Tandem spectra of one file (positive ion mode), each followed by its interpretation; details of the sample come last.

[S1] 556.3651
(120.081 0.50) (C8H10N+)|(157.104 0.17)|(159.122 0.15)|(166.087 1.00) (C9H12NO2+)
(199.146 0.17) (C15H19+)|(209.133 0.25) (C16H17+)|(211.143 0.25)|(213.163 0.26) (C16H21+)
(225.164 0.18) (C17H21+)|(227.143 0.31) (C16H19O+)|(248.129 0.22) (C14H18NO3+)|(319.233 0.36)
(337.252 0.81) (C24H33O+)|(338.250 0.23)|(447.238 0.14)|(465.253 0.18)
(502.331 0.53) (C33H44NO3+ (3 H2O lost))|(503.346 0.18)
Annotation: C33H49NO6, [M+H]+: Phe-CA or an isomer (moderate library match). CC(CCC(=O)NC(Cc1ccccc1)C(=O)O)C1CCC2C3C(O)CC4CC(O)CCC4(C)C3CC(O)C12C. Elutes at 318 s.

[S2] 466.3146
(145.101 0.19) (C11H13+)|(147.117 0.18) (C11H15+)|(158.082 0.32) (C7H12NO3+ from *C(C)CCC(=O)NCC(=O)O)|(159.117 0.22) (C12H15+)
(185.132 0.19) (C14H17+)|(199.148 0.34) (C15H19+)|(209.132 0.57) (C16H17+)|(211.148 0.29) (C16H19+)
(213.165 0.39) (C16H21+)|(225.164 0.21) (C17H21+)|(227.143 0.60) (C16H19O+)|(227.180 0.21) (C17H23+)
(319.240 0.55) (C24H31+)|(337.252 1.00) (C24H33O+)|(338.255 0.31)|(367.272 0.25)
(412.286 0.88) (C26H38NO3+ (3 H2O lost))|(413.289 0.27)
Annotation: Level 2: glycocholic acid | C26H43NO6 | [M+H]+ | CC(CCC(=O)NCC(=O)O)C1CCC2C3C(O)CC4CC(O)CCC4(C)C3CC(O)C12C. Elutes at 274 s.

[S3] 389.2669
(143.087 0.28)|(145.098 0.32)|(157.102 0.23) (C12H13+)|(183.114 0.23)
(185.131 0.25) (C14H17+)|(197.132 0.31) (C15H17+)|(199.147 0.36) (C15H19+)|(211.149 0.39) (C16H19+)
(227.144 0.32) (C16H19O+)|(235.147 0.39)|(241.159 0.24) (C17H21O+)|(243.138 0.28) (C16H19O2+)
(245.154 0.32) (C16H21O2+)|(253.153 0.28)|(297.183 0.23)|(317.225 0.37) (C24H29+ (H8O4 lost))
(335.234 0.73) (C24H31O+ (3 H2O lost))|(353.246 1.00) (C24H33O2+ (2 H2O lost))
Annotation: The ion is C24H37O4+. Likely class: Steroids and steroid derivatives. Estimated probability 0.98. Elutes at 282 s.

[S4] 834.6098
(227.181 0.04)|(337.249 0.05) (C24H33O+)|(355.199 0.08)|(355.263 1.00) (C24H35O2+)
(356.265 0.30)|(357.276 0.04) (C24H37O2+)|(373.273 0.78) (C24H37O3+)|(374.222 0.05)
(374.274 0.18)|(391.274 0.05)|(421.237 0.06)|(426.251 0.04)
(426.309 0.12) (C20H44NO8+)|(426.326 0.14)|(427.325 0.04)|(429.263 0.11) (C26H37O5+)
(431.273 0.27) (C33H35+)|(475.329 0.04)
Annotation: The ion is C48H84NO10+. Likely class: Steroids and steroid derivatives. Estimated probability 0.97. Elutes at 300 s.

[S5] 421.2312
(141.087 0.10) (C6H14NaO2+)|(142.098 0.06)|(143.093 0.07)|(145.099 0.06)
(146.982 0.72)|(156.085 0.06)|(161.137 0.09)|(183.119 0.05)
(200.154 0.08)|(203.040 0.19)|(221.056 0.48)|(284.122 0.05)
(321.141 0.80) (C12H27NaO6P+)|(322.116 0.06)|(322.144 0.10)|(323.156 0.06) (C12H29NaO6P+ (C6H10O lost))
(378.325 0.05)|(421.231 1.00) (precursor)
Annotation: Likely formula C18H39O7P ([M+Na]+, ion C18H39NaO7P+). Likely class: Organic phosphoric acids and derivatives. Estimated probability 0.93. Elutes at 303 s.
Candidates for C18H39O7P [M+Na]+, with the chance of each: Tri(butoxyethyl)phosphate, CCCCOCCOP(=O)(OCCOCCCC)OCCOCCCC (16%); none of these (84%)

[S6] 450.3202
(121.100 0.33) (C9H13+)|(133.097 0.25)|(145.099 0.28) (C11H13+)|(147.115 0.41) (C11H15+)
(149.134 0.35) (C11H17+)|(158.080 0.38) (C7H12NO3+)|(159.118 0.34) (C12H15+)|(161.132 0.39) (C12H17+)
(199.149 0.44) (C15H19+)|(201.165 0.34) (C15H21+)|(213.168 0.56)|(215.176 0.60)
(229.159 0.27) (C16H21O+)|(253.185 0.25)|(321.258 0.50) (C24H33+)|(339.268 0.72) (C24H35O+)
(413.303 0.86)|(414.299 1.00) (C26H40NO3+ (2 H2O lost))
Annotation: [M+H]+ of C26H43NO5: glycodeoxycholic acid, CC(CCC(=O)NCC(=O)O)C1CCC2C3CCC4CC(O)CCC4(C)C3CC(O)C12C, or an isomer much like it. Likely class: Steroids and steroid derivatives. Estimated probability 0.95. Elutes at 308 s.
Candidates for C26H43NO5 [M+H]+, with the chance of each: glycodeoxycholic acid, CC(CCC(=O)NCC(=O)O)C1CCC2C3CCC4CC(O)CCC4(C)C3CC(O)C12C (32%); Glycoursodeoxycholic acid, CC(CCC(=O)NCC(=O)O)C1CCC2C3C(O)CC4CC(O)CCC4(C)C3CCC12C (11%); Glycohyodeoxycholic acid, CC(CCC(=O)NCC(=O)O)C1CCC2C3CC(O)C4CC(O)CCC4(C)C3CCC12C (5%); none of these (52%)

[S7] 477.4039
(103.123 0.04) (C5H15N2+)|(147.118 0.03)|(168.138 0.03)|(185.160 0.03)
(215.180 0.06) (C16H23+)|(229.157 0.03)|(321.253 0.04) (C19H33N2O2+)|(339.267 0.05)
(424.359 0.07) (C29H46NO+ (2 H2O + NH3 lost))|(425.362 0.03)|(441.264 0.03)|(441.382 1.00) (C29H49N2O+ (2 H2O lost))
(442.387 0.34)|(443.388 0.05)|(459.393 0.57) (C29H51N2O2+ (H2O lost))|(460.396 0.22)
(461.406 0.04)|(477.402 0.51) (precursor)
Annotation: Likely formula C29H52N2O3 ([M+H]+, ion C29H53N2O3+). Estimated probability 0.96. Elutes at 275 s.
Candidates for C29H52N2O3 [M+H]+, with the chance of each: CC(CCC(=O)NCCCCCN)C1CCC2C3CCC4CC(O)CCC4(C)C3CC(O)C12C (in silico) (11%); none of these (89%)

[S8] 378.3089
(95.059 0.10) (C5H7N2+)|(122.080 0.02)|(123.089 0.02)|(135.090 0.03)
(240.267 0.06) (C16H34N+)|(303.281 0.03)|(305.293 1.00) (C20H37N2+ (C2H3NO2 lost))|(306.234 0.03)
(306.300 0.19)|(307.302 0.03)|(317.299 0.06)|(332.303 0.52) (C21H38N3+ (CH2O2 lost))
(333.306 0.14)|(334.317 0.25) (C21H40N3+ (CO2 lost))|(335.325 0.05)|(343.272 0.02)
(361.288 0.02)|(378.307 0.50) (precursor)
Annotation: Likely formula C22H39N3O2 ([M+H]+, ion C22H40N3O2+). Likely class: Carboxylic acids and derivatives. Estimated probability 0.96. Elutes at 301 s.
Candidates for C22H39N3O2 [M+H]+, with the chance of each: CCCCCCCCCCCCCCCC1NC(C(=O)O)Cc2[nH]cnc21 (in silico) (19%); none of these (81%)

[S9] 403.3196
(133.099 0.34)|(135.120 0.40)|(145.101 0.62) (C11H13+)|(159.122 0.32)
(161.130 0.37) (C12H17+)|(171.118 0.33) (C13H15+)|(173.135 0.38)|(185.131 0.32) (C14H17+)
(187.147 0.34) (C14H19+)|(199.148 0.57) (C15H19+)|(201.162 0.34) (C15H21+)|(213.164 0.89) (C16H21+)
(215.178 0.45) (C16H23+)|(227.180 0.34) (C17H23+)|(241.194 0.31) (C18H25+)|(253.197 0.46)
(254.196 0.41)|(385.311 1.00) (C26H41O2+ (H2O lost))
Annotation: The ion is C26H43O3+. Estimated probability 0.99. Elutes at 292 s.

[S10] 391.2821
(119.086 0.12) (C9H11+)|(121.100 0.10) (C9H13+)|(145.101 0.71) (C11H13+)|(147.116 0.20) (C11H15+)
(149.133 0.26) (C11H17+)|(159.115 0.12) (C12H15+)|(161.136 0.13)|(199.149 0.30) (C15H19+)
(201.162 0.23) (C15H21+)|(213.160 0.14)|(215.181 0.25) (C16H23+)|(227.144 0.10)
(227.180 0.15) (C17H23+)|(245.151 0.10) (C16H21O2+)|(309.255 1.00) (C23H33+ (CH6O4 lost))|(310.261 0.20)
(337.253 0.21) (C24H33O+ (3 H2O lost))|(355.261 0.40) (C24H35O2+ (2 H2O lost))
Annotation: Neutral formula C24H38O4 ([M+H]+); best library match 12-Ketolithocholic acid, SMILES CC(CCC(=O)O)C1CCC2C3CCC4CC(O)CCC4(C)C3CC(=O)C12C. Elutes at 321 s.

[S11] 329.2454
(105.068 0.20) (C8H9+)|(107.086 0.21) (C8H11+)|(119.088 0.29)|(121.105 0.18)
(133.100 0.35) (C10H13+)|(135.120 0.15)|(145.103 0.28)|(147.118 0.55) (C11H15+)
(159.117 0.41) (C12H15+)|(161.133 0.40) (C12H17+)|(173.133 0.32) (C13H17+)|(175.151 0.17)
(213.154 0.19)|(233.148 0.19)|(253.191 0.16)|(255.208 1.00) (C19H27+ (C3H6O2 lost))
(256.215 0.24)|(329.247 0.31) (precursor)
Annotation: The ion is C22H33O2+. Estimated probability 1.00. Elutes at 331 s.

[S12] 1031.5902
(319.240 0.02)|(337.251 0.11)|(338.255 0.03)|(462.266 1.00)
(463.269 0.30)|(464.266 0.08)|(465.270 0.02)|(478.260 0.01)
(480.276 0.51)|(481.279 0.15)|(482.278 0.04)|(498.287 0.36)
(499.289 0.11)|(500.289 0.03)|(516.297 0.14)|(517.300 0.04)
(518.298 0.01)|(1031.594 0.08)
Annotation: The ion is C52H91N2O14S2+. Likely class: Steroids and steroid derivatives. Estimated probability 1.00. Elutes at 252 s.

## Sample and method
Source given for the study: animalia
MS platform: maXis
Preparation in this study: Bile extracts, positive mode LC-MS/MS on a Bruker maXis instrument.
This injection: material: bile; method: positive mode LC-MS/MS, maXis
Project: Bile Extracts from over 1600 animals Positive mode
Tags: Bile Acids, Animals, Bile Salts
